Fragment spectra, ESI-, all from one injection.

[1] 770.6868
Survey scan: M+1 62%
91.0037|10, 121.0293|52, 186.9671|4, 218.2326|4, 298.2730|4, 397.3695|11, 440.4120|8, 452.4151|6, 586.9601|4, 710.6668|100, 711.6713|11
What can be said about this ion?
C46H92NO7-; most likely C44H89NO5 as [M+CH3COO]-. No structure assigned. Likely class: Sphingolipids. (p = 0.96). Retention time: 1148 s. Collision energy 30.
Peak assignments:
  m/z 710.6668 C44H88NO5- loss of C2H4O2
  m/z 440.4120 C27H54NO3-
  m/z 397.3695 C25H49O3-
  m/z 121.0293 C7H5O2-
  m/z 91.0037 C2H3O4-

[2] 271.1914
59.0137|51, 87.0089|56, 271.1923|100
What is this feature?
The ion is C15H27O4-. (p = 0.99). Retention time: 1154 s. Collision energy 30.
Peak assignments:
  m/z 271.1923 C15H27O4- (precursor)
  m/z 87.0089 C3H3O3-
  m/z 59.0137 C2H3O2-

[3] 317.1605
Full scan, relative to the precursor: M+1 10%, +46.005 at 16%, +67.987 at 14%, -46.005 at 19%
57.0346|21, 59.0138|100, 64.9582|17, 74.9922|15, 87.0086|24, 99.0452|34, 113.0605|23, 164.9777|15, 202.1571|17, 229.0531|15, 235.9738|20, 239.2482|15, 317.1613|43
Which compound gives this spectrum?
The ion is C15H25O7-. (p = 0.92). Retention time: 1145 s. Collision energy 30.
Peak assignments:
  m/z 317.1613 C15H25O7- (precursor)
  m/z 113.0605 C6H9O2-
  m/z 99.0452 C5H7O2-
  m/z 87.0086 C3H3O3-
  m/z 59.0138 C2H3O2-
  m/z 57.0346 C3H5O-

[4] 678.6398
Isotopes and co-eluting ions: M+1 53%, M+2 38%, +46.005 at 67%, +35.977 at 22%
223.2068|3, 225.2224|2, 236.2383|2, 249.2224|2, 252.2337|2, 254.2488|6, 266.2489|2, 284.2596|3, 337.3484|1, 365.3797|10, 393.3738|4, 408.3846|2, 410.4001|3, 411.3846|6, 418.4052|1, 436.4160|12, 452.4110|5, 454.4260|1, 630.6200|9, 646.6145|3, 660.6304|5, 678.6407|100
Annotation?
The ion is C43H84NO4-. Likely class: Sphingolipids. (p = 1.00). Retention time: 1145 s. Collision energy 30.
Peak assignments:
  m/z 678.6407 C43H84NO4- (precursor)
  m/z 660.6304 C43H82NO3- loss of H2O
  m/z 646.6145 C42H80NO3- loss of CH4O
  m/z 630.6200 C42H80NO2- loss of CH4O2
  m/z 454.4260 C28H56NO3-
  m/z 452.4110 C28H54NO3-
  m/z 436.4160 C28H54NO2-
  m/z 418.4052 C28H52NO-
  m/z 411.3846 C26H51O3-
  m/z 410.4001 C26H52NO2-
  m/z 408.3846 C26H50NO2-
  m/z 393.3738 C26H49O2-
  m/z 365.3797 C25H49O-
  m/z 337.3484 C23H45O-
  m/z 284.2596 C17H34NO2-
  m/z 266.2489 C17H32NO-
  m/z 254.2488 C16H32NO-
  m/z 252.2337 C16H30NO-
  m/z 249.2224 C17H29O-
  m/z 236.2383 C16H30N-
  m/z 225.2224 C15H29O-
  m/z 223.2068 C15H27O-

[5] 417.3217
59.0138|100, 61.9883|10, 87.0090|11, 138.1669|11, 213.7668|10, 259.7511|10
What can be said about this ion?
The ion is C23H45O6-. (p = 0.97). Retention time: 1153 s. Collision energy 30.
Peak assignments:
  m/z 87.0090 C3H3O3-
  m/z 59.0138 C2H3O2-

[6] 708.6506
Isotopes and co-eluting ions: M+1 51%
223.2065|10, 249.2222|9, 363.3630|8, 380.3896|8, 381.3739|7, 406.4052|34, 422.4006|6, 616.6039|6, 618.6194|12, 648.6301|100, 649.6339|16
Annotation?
C44H86NO5-; most likely C42H83NO3 as [M+CH3COO]-. No structure assigned. Likely class: Sphingolipids. (p = 0.99). Retention time: 1149 s. Collision energy 30.
Peak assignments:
  m/z 648.6301 C42H82NO3- loss of C2H4O2
  m/z 618.6194 C41H80NO2- loss of C3H6O3
  m/z 616.6039 C41H78NO2- loss of C3H8O3
  m/z 422.4006 C27H52NO2-
  m/z 406.4052 C27H52NO-
  m/z 381.3739 C25H49O2-
  m/z 380.3896 C25H50NO-
  m/z 363.3630 C25H47O-
  m/z 249.2222 C17H29O-
  m/z 223.2065 C15H27O-

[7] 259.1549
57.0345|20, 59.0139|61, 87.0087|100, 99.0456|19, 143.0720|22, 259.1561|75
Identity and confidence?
The ion is C13H23O5-. (p = 1.00). Retention time: 1142 s. Collision energy 30.
Peak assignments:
  m/z 259.1561 C13H23O5- (precursor)
  m/z 143.0720 C7H11O3-
  m/z 99.0456 C5H7O2-
  m/z 87.0087 C3H3O3-
  m/z 59.0139 C2H3O2-
  m/z 57.0345 C3H5O-

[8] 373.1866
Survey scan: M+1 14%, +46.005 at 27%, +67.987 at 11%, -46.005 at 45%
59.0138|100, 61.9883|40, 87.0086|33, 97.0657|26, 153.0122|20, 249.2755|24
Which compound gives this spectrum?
The ion is C18H29O8-. (p = 0.98). Retention time: 1152 s. Collision energy 30.
Peak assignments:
  m/z 97.0657 C6H9O-
  m/z 87.0086 C3H3O3-
  m/z 59.0138 C2H3O2-

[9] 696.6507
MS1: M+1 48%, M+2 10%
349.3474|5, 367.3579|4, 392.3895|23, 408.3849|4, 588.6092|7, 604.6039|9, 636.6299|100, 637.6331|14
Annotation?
[M+CH3COO]- of Cer 41:0;O2, C41H83NO3. (p = 0.97). Retention time: 1148 s. Collision energy 30.
Peak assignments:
  m/z 636.6299 C41H82NO3- loss of C2H4O2
  m/z 604.6039 C40H78NO2- loss of C3H8O3
  m/z 588.6092 C40H78NO-
  m/z 408.3849 C26H50NO2-
  m/z 392.3895 C26H50NO-
  m/z 367.3579 C24H47O2-
  m/z 349.3474 C24H45O-

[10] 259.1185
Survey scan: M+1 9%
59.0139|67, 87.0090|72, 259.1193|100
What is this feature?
The ion is C12H19O6-. (p = 0.98). Retention time: 1151 s. Collision energy 30.
Peak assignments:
  m/z 259.1193 C12H19O6- (precursor)
  m/z 87.0090 C3H3O3-
  m/z 59.0139 C2H3O2-

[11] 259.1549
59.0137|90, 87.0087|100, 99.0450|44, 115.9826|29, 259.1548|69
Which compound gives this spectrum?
The ion is C13H23O5-. (p = 1.00). Retention time: 1148 s. Collision energy 30.
Peak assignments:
  m/z 259.1548 C13H23O5- (precursor)
  m/z 99.0450 C5H7O2-
  m/z 87.0087 C3H3O3-
  m/z 59.0137 C2H3O2-

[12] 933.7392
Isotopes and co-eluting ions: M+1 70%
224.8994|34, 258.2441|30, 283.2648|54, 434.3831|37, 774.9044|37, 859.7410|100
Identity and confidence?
Not annotated. Retention time: 1144 s. Collision energy 30.

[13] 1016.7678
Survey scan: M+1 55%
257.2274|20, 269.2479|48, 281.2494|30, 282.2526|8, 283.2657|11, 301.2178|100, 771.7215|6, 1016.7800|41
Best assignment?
C60H107NO9P-; most likely C60H108NO9P as [M-H]-. No structure assigned. Likely class: Glycerophospholipids. (p = 0.96). Retention time: 1148 s. Collision energy 30.
Peak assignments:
  m/z 1016.7800 C60H107NO9P- (precursor)
  m/z 771.7215 C51H95O4-
  m/z 301.2178 C20H29O2-
  m/z 281.2494 C18H33O2-
  m/z 269.2479 C17H33O2-
  m/z 257.2274 C19H29-
Chance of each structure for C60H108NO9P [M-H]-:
  CCC=CCC=CCC=CCC=CCC=CCCCC(=O)OC(COC(=O)CCCCCCCCCCCCCCCC)COP(=O)(O)OCCNC(=O)CCCCCCCCCCCCCCCCC, p=0.50
  CCC=CCC=CCC=CCC=CCC=CCCCC(=O)OCC(COP(=O)(O)OCCNC(=O)CCCCCCCCCCCCCCCCC)OC(=O)CCCCCCCCCCCCCCCC, p=0.15
  none of these, p=0.35

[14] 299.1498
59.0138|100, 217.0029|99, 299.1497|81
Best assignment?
The ion is C15H23O6-. This ion alone may not settle the call. (p = 0.95). Retention time: 1153 s. Collision energy 30.
Peak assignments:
  m/z 299.1497 C15H23O6- (precursor)
  m/z 59.0138 C2H3O2-

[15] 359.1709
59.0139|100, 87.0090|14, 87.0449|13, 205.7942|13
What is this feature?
The ion is C17H27O8-. (p = 0.97). Retention time: 1153 s. Collision energy 30.
Peak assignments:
  m/z 87.0449 C4H7O2-
  m/z 87.0090 C3H3O3-
  m/z 59.0139 C2H3O2-

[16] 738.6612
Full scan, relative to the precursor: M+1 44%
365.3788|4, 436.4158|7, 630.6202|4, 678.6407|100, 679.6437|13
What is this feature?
The ion is C45H88NO6-. Likely class: Sphingolipids. (p = 0.99). Retention time: 1143 s. Collision energy 30.
Peak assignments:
  m/z 678.6407 C43H84NO4- loss of C2H4O2
  m/z 630.6202 C42H80NO2-
  m/z 436.4158 C28H54NO2-
  m/z 365.3788 C25H49O-

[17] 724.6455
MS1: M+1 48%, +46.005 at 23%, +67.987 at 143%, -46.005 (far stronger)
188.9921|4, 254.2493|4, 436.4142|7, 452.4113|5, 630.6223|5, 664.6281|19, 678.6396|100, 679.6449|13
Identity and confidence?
The ion is C44H86NO6-. (p = 0.99). Retention time: 1150 s. Collision energy 30.
Peak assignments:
  m/z 678.6396 C43H84NO4- loss of CH2O2
  m/z 452.4113 C28H54NO3-
  m/z 254.2493 C16H32NO-

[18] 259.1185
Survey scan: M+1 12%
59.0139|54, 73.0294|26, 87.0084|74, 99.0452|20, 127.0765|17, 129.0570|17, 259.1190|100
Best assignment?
The ion is C12H19O6-. (p = 1.00). Retention time: 1145 s. Collision energy 30.
Peak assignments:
  m/z 259.1190 C12H19O6- (precursor)
  m/z 127.0765 C7H11O2-
  m/z 99.0452 C5H7O2-
  m/z 87.0084 C3H3O3-
  m/z 73.0294 C3H5O2-
  m/z 59.0139 C2H3O2-

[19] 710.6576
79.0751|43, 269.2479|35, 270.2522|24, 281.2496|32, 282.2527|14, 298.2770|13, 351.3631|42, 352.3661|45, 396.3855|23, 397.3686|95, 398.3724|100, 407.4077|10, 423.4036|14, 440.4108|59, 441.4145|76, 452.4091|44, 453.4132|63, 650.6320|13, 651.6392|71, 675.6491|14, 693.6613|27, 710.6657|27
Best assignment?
No annotation. Retention time: 1150 s. Collision energy 30.

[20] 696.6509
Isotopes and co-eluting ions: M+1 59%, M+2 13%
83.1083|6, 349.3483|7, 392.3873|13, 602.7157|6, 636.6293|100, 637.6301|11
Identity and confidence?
[M+CH3COO]- of Cer 41:0;O2, C41H83NO3. (p = 0.95). Retention time: 1154 s. Collision energy 30.
Peak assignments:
  m/z 636.6293 C41H82NO3- loss of C2H4O2
  m/z 349.3483 C24H45O-

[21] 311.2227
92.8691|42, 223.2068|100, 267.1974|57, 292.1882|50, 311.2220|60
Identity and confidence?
The ion is C18H31O4-. (p = 0.90). Retention time: 1153 s. Collision energy 30.
Peak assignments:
  m/z 311.2220 C18H31O4- (precursor)
  m/z 267.1974 C16H27O3- loss of C2H4O
  m/z 223.2068 C15H27O- loss of C3H4O3

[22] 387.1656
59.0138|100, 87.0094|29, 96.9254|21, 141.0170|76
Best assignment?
The ion is C18H27O9-. (p = 0.95). Retention time: 1150 s. Collision energy 30.
Peak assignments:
  m/z 87.0094 C3H3O3-
  m/z 59.0138 C2H3O2-

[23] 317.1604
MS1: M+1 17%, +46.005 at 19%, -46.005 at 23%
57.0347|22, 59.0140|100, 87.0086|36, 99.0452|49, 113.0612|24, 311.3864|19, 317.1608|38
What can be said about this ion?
The ion is C15H25O7-. (p = 0.92). Retention time: 1151 s. Collision energy 30.
Peak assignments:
  m/z 317.1608 C15H25O7- (precursor)
  m/z 113.0612 C6H9O2-
  m/z 99.0452 C5H7O2-
  m/z 87.0086 C3H3O3-
  m/z 59.0140 C2H3O2-
  m/z 57.0347 C3H5O-

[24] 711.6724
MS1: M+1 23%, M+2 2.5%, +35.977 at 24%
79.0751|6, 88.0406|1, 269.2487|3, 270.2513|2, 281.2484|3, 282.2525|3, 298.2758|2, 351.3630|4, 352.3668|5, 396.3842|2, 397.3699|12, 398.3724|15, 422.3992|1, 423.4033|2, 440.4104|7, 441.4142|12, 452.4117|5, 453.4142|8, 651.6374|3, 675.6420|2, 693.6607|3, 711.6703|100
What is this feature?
Not annotated. Retention time: 1151 s. Collision energy 30.

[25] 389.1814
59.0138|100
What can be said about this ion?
The ion is C18H29O9-. (p = 0.95). Retention time: 1145 s. Collision energy 30.
Peak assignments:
  m/z 59.0138 C2H3O2-

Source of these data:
Organism or sample type: Caenorhabditis elegans
Instrument: Thermo Orbitrap ID-X Tribrid
Study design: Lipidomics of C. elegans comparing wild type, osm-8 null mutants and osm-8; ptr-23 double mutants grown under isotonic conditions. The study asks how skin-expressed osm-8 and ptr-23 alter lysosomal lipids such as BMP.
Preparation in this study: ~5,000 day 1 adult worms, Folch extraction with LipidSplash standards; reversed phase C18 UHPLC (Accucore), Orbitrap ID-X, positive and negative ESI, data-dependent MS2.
Run details: genotype: wild type; medium: NGM plates with OP50, 51 mM NaCl; material: whole worms (day 1 adults); method: negative mode lipidomics, C18; time: day 1 adult
Study: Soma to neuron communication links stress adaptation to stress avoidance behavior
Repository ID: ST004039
